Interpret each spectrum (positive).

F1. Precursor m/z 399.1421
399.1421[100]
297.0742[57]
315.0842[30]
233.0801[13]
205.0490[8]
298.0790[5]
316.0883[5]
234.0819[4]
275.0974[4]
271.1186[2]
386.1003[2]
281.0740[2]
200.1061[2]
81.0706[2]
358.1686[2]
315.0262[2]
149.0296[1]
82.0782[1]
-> Likely formula C20H24O7 ([M+Na]+, ion C20H24NaO7+). Class: Coumarins and derivatives. Retention time: 6.4 min.
Fragment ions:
205.0490: C11H9O4+
233.0801: C13H13O4+
271.1186: C13H19O6+
297.0742: C15H14NaO5+
315.0842: C15H16NaO6+
399.1421: C20H24NaO7+ (precursor)

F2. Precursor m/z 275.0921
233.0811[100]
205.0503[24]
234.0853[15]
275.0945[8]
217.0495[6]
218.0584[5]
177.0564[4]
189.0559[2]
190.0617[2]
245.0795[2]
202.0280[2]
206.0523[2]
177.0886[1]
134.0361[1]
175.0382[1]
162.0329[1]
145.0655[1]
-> Composition C15H15O5+; not identified further. Possibly formed in the source. Retention time: 6.4 min.
Fragment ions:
205.0503: C11H9O4+
217.0495: C12H9O4+
233.0811: C13H13O4+
275.0945: C15H15O5+ (precursor)

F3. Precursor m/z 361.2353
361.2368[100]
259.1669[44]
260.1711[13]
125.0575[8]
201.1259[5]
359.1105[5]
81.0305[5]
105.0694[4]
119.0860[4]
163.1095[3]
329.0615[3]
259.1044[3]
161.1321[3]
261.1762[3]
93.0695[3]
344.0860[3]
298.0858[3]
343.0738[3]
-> Likely formula C20H34O4 ([M+Na]+, ion C20H34NaO4+). Class: Prenol lipids. Retention time: 6.5 min.
Fragment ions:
81.0305: C3H6NaO+
93.0695: C7H9+
105.0694: C8H9+
119.0860: C9H11+
125.0575: C5H10NaO2+
161.1321: C12H17+
163.1095: C9H16NaO+
201.1259: C12H18NaO+
259.1669: C15H24NaO2+
361.2368: C20H34NaO4+ (precursor)

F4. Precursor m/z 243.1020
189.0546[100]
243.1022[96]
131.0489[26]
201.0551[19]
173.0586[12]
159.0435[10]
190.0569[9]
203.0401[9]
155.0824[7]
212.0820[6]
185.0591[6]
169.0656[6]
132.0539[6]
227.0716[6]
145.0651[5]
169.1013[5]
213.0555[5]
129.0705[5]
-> Composition C15H15O3+; not identified further. Class: Coumarins and derivatives. Retention time: 6.5 min.
Fragment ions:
129.0705: C10H9+
131.0489: C9H7O+
145.0651: C10H9O+
159.0435: C10H7O2+
169.0656: C12H9O+
169.1013: C13H13+
185.0591: C12H9O2+
189.0546: C11H9O3+
201.0551: C12H9O3+
213.0555: C13H9O3+
243.1022: C15H15O3+ (precursor)

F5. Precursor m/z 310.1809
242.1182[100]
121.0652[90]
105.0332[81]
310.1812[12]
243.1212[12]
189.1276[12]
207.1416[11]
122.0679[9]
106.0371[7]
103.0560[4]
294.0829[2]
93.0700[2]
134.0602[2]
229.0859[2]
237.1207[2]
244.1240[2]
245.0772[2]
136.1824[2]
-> Composition C20H24NO2+; not identified further. Class: Benzene and substituted derivatives. Retention time: 6.6 min.
Fragment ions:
105.0332: C7H5O+
121.0652: C8H9O+
189.1276: C13H17O+
242.1182: C15H16NO2+
310.1812: C20H24NO2+ (precursor)

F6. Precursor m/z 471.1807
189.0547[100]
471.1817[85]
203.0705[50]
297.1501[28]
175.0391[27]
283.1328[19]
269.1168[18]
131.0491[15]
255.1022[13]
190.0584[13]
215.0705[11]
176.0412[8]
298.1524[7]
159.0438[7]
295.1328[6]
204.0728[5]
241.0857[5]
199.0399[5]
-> Likely formula C29H26O6 ([M+H]+, ion C29H27O6+). Class: Coumarins and derivatives. Retention time: 6.7 min.
Fragment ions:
131.0491: C9H7O+
159.0438: C10H7O2+
175.0391: C10H7O3+
189.0547: C11H9O3+
199.0399: C12H7O3+
203.0705: C12H11O3+
215.0705: C13H11O3+
241.0857: C15H13O3+
255.1022: C16H15O3+
269.1168: C17H17O3+
283.1328: C18H19O3+
295.1328: C19H19O3+
471.1817: C29H27O6+ (precursor)

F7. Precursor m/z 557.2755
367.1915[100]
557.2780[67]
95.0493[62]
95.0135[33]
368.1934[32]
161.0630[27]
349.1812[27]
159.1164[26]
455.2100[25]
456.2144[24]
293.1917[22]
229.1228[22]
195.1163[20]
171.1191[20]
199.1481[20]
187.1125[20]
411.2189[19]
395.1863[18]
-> Composition C31H41O9+; not identified further. Retention time: 6.7 min.
Fragment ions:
95.0135: C5H3O2+
95.0493: C6H7O+
159.1164: C12H15+
187.1125: C13H15O+
195.1163: C15H15+
199.1481: C15H19+
229.1228: C15H17O2+
349.1812: C23H25O3+
367.1915: C23H27O4+
395.1863: C24H27O5+
456.2144: C26H32O7+•
557.2780: C31H41O9+ (precursor)

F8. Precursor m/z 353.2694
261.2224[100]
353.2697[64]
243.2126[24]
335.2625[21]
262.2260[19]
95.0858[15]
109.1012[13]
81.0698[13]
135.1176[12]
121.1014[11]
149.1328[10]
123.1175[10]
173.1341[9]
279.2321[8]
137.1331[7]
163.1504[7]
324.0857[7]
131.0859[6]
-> Composition C21H37O4+; not identified further. Class: Fatty Acyls. Retention time: 6.8 min.
Fragment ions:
81.0698: C6H9+
95.0858: C7H11+
109.1012: C8H13+
121.1014: C9H13+
123.1175: C9H15+
131.0859: C10H11+
135.1176: C10H15+
137.1331: C10H17+
149.1328: C11H17+
261.2224: C18H29O+
279.2321: C18H31O2+
353.2697: C21H37O4+ (precursor)

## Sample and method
Organism or sample type: Citrus sinensis
MS platform: maXis 4G
Preparation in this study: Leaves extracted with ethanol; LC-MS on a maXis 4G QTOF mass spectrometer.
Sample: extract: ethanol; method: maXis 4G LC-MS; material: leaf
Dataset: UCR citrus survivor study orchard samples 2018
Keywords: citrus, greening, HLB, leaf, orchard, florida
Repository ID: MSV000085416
